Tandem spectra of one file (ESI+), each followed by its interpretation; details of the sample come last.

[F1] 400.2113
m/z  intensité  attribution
76.0399  96  C2H6NO2+
91.0547  458  C7H7+
105.0702  114  C8H9+
107.0858  163  C8H11+
109.0651  126  C7H9O+
117.0700  85  C9H9+
120.0809  173  C8H10N+
121.1013  84  C9H13+
129.0699  118  C10H9+
131.0856  268  C10H11+
133.0648  144  C9H9O+
135.0804  154  C9H11O+
141.0697  137  C11H9+
143.0854  66  C11H11+
145.1011  73  C11H13+
147.1168  69  C11H15+
149.0960  244  C10H13O+
155.0854  326  C12H11+
159.0803  116  C11H11O+
167.0855  123  C13H11+
169.1010  116  C13H13+
172.1119  135  C12H14N+
173.0960  85  C12H13O+
176.1069  149  C11H14NO+
177.0909  112  C11H13O2+
178.0863  94  C10H12NO2+
185.0959  75  C13H13O+
197.0960  160  C14H13O+
206.1174  152  C12H16NO2+
214.1225  116  C14H16NO+
234.1121  93  C13H16NO3+
289.1584  203  C21H21O+
306.1851  65  C21H24NO+ (C2H6O4 lost)
324.1955  180  C21H26NO2+ (C2H4O3 lost)
382.2011  1000  C23H28NO4+ (H2O lost)
400.2122  433  C23H30NO5+ precursor
What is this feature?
The ion is C23H30NO5+. RT = 9.5 min

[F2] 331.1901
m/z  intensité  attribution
79.0548  71  C6H7+
81.0704  94  C6H9+
91.0546  74  C7H7+
93.0704  90  C7H9+
98.9846  213
105.0703  104  C8H9+
107.0859  166  C8H11+
109.0651  66  C7H9O+
111.0443  80  C6H7O2+
119.0857  92  C9H11+
121.1013  91  C9H13+
123.0807  80  C8H11O+
133.1011  82  C10H13+
143.0855  70  C11H11+
145.1014  89  C11H13+
147.0802  71  C10H11O+
149.0595  96  C9H9O2+
149.0961  66  C10H13O+
151.0755  166  C9H11O2+
157.1013  67  C12H13+
159.1166  83  C12H15+
161.0962  81  C11H13O+
163.0753  70  C10H11O2+
169.1012  84  C13H13+
175.0155  84
183.1165  78  C14H15+
187.1116  87  C13H15O+
203.1062  89  C13H15O2+
211.1117  80  C15H15O+
215.1074  80  C14H15O2+
225.1639  66  C17H21+
229.1223  183  C15H17O2+
257.1170  85  C16H17O3+ (C4H10O lost)
295.1692  86  C20H23O2+ (2 H2O lost)
313.1796  271  C20H25O3+ (H2O lost)
331.1896  1000  C20H27O4+ precursor
Annotation?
The ion is C20H27O4+. RT = 9.5 min

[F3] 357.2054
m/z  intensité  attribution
79.0548  188  C6H7+
81.0705  190  C6H9+
91.0545  209  C7H7+
93.0703  221  C7H9+
95.0497  140  C6H7O+
95.0860  151  C7H11+
105.0703  225  C8H9+
107.0495  147  C7H7O+
107.0859  177  C8H11+
109.0653  179  C7H9O+
109.1015  135  C8H13+
117.0702  168  C9H9+
119.0858  195  C9H11+
129.0701  160  C10H9+
131.0856  263  C10H11+
133.0647  175  C9H9O+
133.1012  173  C10H13+
135.0805  119  C9H11O+
143.0857  148  C11H11+
145.1011  177  C11H13+
147.0806  178  C10H11O+
149.0961  114  C10H13O+
155.0857  135  C12H11+
157.1015  159  C12H13+
159.0806  164  C11H11O+
159.1172  119  C12H15+
161.0959  121  C11H13O+
169.1011  150  C13H13+
171.1165  112  C13H15+
173.0961  141  C12H13O+
175.1122  137  C12H15O+
183.1163  112  C14H15+
185.0968  138  C13H13O+
243.1739  143  C17H23O+
339.1953  210  C22H27O3+ (H2O lost)
357.2046  1000  C22H29O4+ precursor
What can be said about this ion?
The ion is C22H29O4+. RT = 9.5 min

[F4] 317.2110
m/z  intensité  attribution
79.0549  272  C6H7+
81.0705  565  C6H9+
91.0549  259  C7H7+
93.0704  372  C7H9+
95.0496  235  C6H7O+
95.0861  491  C7H11+
105.0702  407  C8H9+
107.0858  532  C8H11+
109.0650  214  C7H9O+
109.1015  662  C8H13+
117.0701  278  C9H9+
119.0857  513  C9H11+
121.1012  350  C9H13+
123.0807  346  C8H11O+
129.0699  239  C10H9+
131.0857  301  C10H11+
133.1011  371  C10H13+
135.0804  250  C9H11O+
137.0961  380  C9H13O+
143.0858  362  C11H11+
145.1013  370  C11H13+
147.0804  265  C10H11O+
147.1167  232  C11H15+
149.0962  265  C10H13O+
151.0753  214  C9H11O2+
157.1013  310  C12H13+
159.1170  275  C12H15+
161.0962  242  C11H13O+
171.1165  219  C13H15+
197.1324  227  C15H17+
201.0907  267  C13H13O2+
271.1689  236  C18H23O2+ (C2H6O lost)
299.1279  242
299.1646  299
299.2014  690  C20H27O2+ (H2O lost)
317.2114  1000  C20H29O3+ precursor
Identity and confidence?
C20H29O3+; most likely C20H28O3 as [M+H]+. No structure assigned. RT = 9.4 min.
Structure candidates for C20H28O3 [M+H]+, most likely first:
hydroxyretinoate, CC(C=CC1=C(C)C(O)CCC1(C)C)=CC=CC(C)=CC(=O)O (0.32)
CCC=CCC=CC=CC=CC1OC(=O)CCCC=CCC1O (0.05)
5,6-epoxyretinoate, CC(C=CC12OC1(C)CCCC2(C)C)=CC=CC(C)=CC(=O)O (0.05)
Crassumolide A, C=C1C(=O)OC2CC(C)=CC(O)CC(C)=CCCC(C)=CCC12 (0.03)
other (0.55)

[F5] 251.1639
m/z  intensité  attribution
79.0548  16
81.0705  35
91.0545  31
93.0704  26
95.0497  22
95.0862  29
105.0702  33
107.0859  33
109.1015  27
113.0600  19
119.0858  47  C9H11+
121.1013  33
123.0805  18
131.0856  109  C10H11+
133.1012  33
135.0805  25
135.1168  17
145.1012  110  C11H13+
147.1168  29
149.0960  17
159.1173  28
163.0750  21
163.1118  15
163.1481  16
173.1325  481  C13H17+ (C2H6O3 lost)
175.1114  15
177.0906  30
187.1483  19
191.1067  20
191.1431  104  C13H19O+ (C2H4O2 lost)
201.1274  15
219.1380  1000  C14H19O2+ (CH4O lost)
230.1120  20
233.1535  42  C15H21O2+ (H2O lost)
233.1898  16
251.1638  123  C15H23O3+ precursor
What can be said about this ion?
C15H23O3+; most likely C15H22O3 as [M+H]+. No structure assigned. RT = 9.5 min.
Structure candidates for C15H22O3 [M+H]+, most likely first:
C=C1C2CCC(C)(C)C1CCC(=O)C2C(=O)OC (0.06)
3-(2-adamantyl)-2-(methoxymethyl)prop-2-enoic acid, COCC(=CC1C2CC3CC(C2)CC1C3)C(=O)O (0.04)
other (0.90)

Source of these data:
Source given for the study: environmental samples
Acquired on: Q Exactive
Run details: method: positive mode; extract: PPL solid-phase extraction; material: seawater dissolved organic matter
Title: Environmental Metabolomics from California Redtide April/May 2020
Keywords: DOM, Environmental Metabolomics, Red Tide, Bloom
